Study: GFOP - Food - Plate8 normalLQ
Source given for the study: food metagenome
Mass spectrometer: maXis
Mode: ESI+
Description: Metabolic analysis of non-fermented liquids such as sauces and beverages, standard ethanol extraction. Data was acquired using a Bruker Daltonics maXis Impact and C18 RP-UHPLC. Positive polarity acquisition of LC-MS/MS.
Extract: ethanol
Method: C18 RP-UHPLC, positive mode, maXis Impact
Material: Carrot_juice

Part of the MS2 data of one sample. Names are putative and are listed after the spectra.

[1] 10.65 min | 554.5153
{81.069, 4};
{95.085, 6} "C7H11+";
{109.102, 4} "C8H13+";
{119.087, 4};
{121.101, 6} "C9H13+";
{133.100, 6};
{135.116, 5} "C10H15+";
{147.118, 5};
{239.238, 4};
{250.253, 9} "C17H32N+";
{256.264, 26} "C16H34NO+";
{257.265, 4};
{262.253, 80} "C18H32N+";
{263.254, 18};
{280.264, 67} "C18H34NO+";
{281.267, 15};
{298.275, 74} "C18H36NO2+";
{299.278, 15};
{316.284, 32} "C18H38NO3+";
{317.288, 9};
{518.493, 17} "C34H64NO2+ (loss of 2 H2O)";
{519.498, 8};
{536.503, 100} "C34H66NO3+ (loss of H2O)";
{537.509, 38};
{538.510, 6};
{552.379, 8};
{552.513, 5};
{554.514, 16} "C34H68NO4+ (precursor)"
[2] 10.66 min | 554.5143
{60.046, 4};
{95.086, 5} "C7H11+";
{119.085, 5} "C9H11+";
{121.099, 5};
{123.117, 5} "C9H15+";
{133.101, 8} "C10H13+";
{135.116, 3};
{147.116, 3};
{239.238, 4};
{245.226, 7} "C18H29+";
{250.253, 13} "C17H32N+";
{256.264, 26} "C16H34NO+";
{257.267, 4};
{262.253, 98} "C18H32N+";
{263.255, 21};
{268.262, 3};
{280.264, 76} "C18H34NO+";
{281.267, 15};
{298.274, 70} "C18H36NO2+";
{299.277, 15};
{316.285, 32} "C18H38NO3+";
{317.288, 7};
{518.493, 20} "C34H64NO2+ (loss of 2 H2O)";
{519.498, 9};
{536.504, 100} "C34H66NO3+ (loss of H2O)";
{537.507, 39};
{538.511, 7};
{554.513, 13} "C34H68NO4+ (precursor)"
[3] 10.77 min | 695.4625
{81.071, 9};
{95.085, 12} "C7H11+";
{109.101, 9} "C8H13+";
{120.966, 31};
{123.116, 6} "C9H15+";
{133.099, 6};
{147.118, 9} "C11H15+";
{155.011, 7};
{173.022, 6};
{239.240, 8};
{259.205, 13} "C18H27O+";
{263.235, 16} "C16H32NaO+";
{337.275, 18} "C21H37O3+";
{338.277, 7};
{439.223, 7} "C21H37NaO6P+";
{575.501, 94} "C35H68NaO4+ (loss of C2HO4P)";
{576.507, 34};
{577.504, 9};
{595.474, 20};
{596.478, 11};
{597.486, 100} "C37H66NaO4+ (loss of H3PO4)";
{598.489, 51};
{599.503, 51} "C37H68NaO4+ (loss of HO4P)";
{600.509, 19};
{601.520, 54};
{602.526, 10};
{613.477, 8} "C37H66NaO5+ (loss of H3O3P)";
{695.464, 53} "C37H69NaO8P+ (precursor)"
[4] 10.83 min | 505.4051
{95.085, 5} "C7H11+";
{107.049, 4} "C7H7O+";
{117.070, 7} "C9H9+";
{129.071, 4};
{131.048, 4};
{131.085, 7} "C10H11+";
{133.066, 6};
{141.070, 4} "C11H9+";
{143.084, 5};
{145.064, 18} "C10H9O+";
{145.101, 6} "C11H13+";
{147.080, 5} "C10H11O+";
{155.085, 6} "C12H11+";
{157.065, 8} "C11H9O+";
{159.080, 10} "C11H11O+";
{167.086, 5} "C13H11+";
{171.081, 8} "C12H11O+";
{173.096, 5} "C12H13O+";
{181.102, 5} "C14H13+";
{183.082, 4};
{185.097, 7} "C13H13O+";
{243.175, 13} "C17H23O+";
{255.174, 10} "C18H23O+";
{297.184, 4} "C20H25O2+";
{325.255, 5};
{423.363, 4} "C30H47O+ (loss of C5H6O)";
{487.395, 5} "C35H51O+ (loss of H2O)";
{505.405, 100} "C35H53O2+ (precursor)"
[5] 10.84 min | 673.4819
{93.070, 2};
{95.086, 7} "C7H11+";
{109.102, 6} "C8H13+";
{123.117, 3};
{137.131, 3};
{147.121, 2};
{151.148, 2};
{155.010, 6} "C3H8O5P+";
{175.147, 3};
{239.237, 7} "C16H31O+";
{245.228, 7};
{263.239, 13};
{264.238, 3};
{313.273, 13} "C19H37O3+";
{337.274, 8} "C21H37O3+";
{338.274, 3};
{393.242, 4};
{575.503, 100} "C37H67O4+ (loss of H3PO4)";
{576.508, 38};
{577.507, 8}

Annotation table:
1 (554.5153): Ion formula C34H68NO4+; adduct and structure open.
2 (554.5143): Ion formula C34H68NO4+; adduct and structure open.
3 (695.4625): Likely formula C37H69O8P ([M+Na]+, ion C37H69NaO8P+).
4 (505.4051): Tentative composition C35H53O2+.
5 (673.4819): Likely formula C37H69O8P ([M+H]+, ion C37H70O8P+). Likely class: Glycerophospholipids.
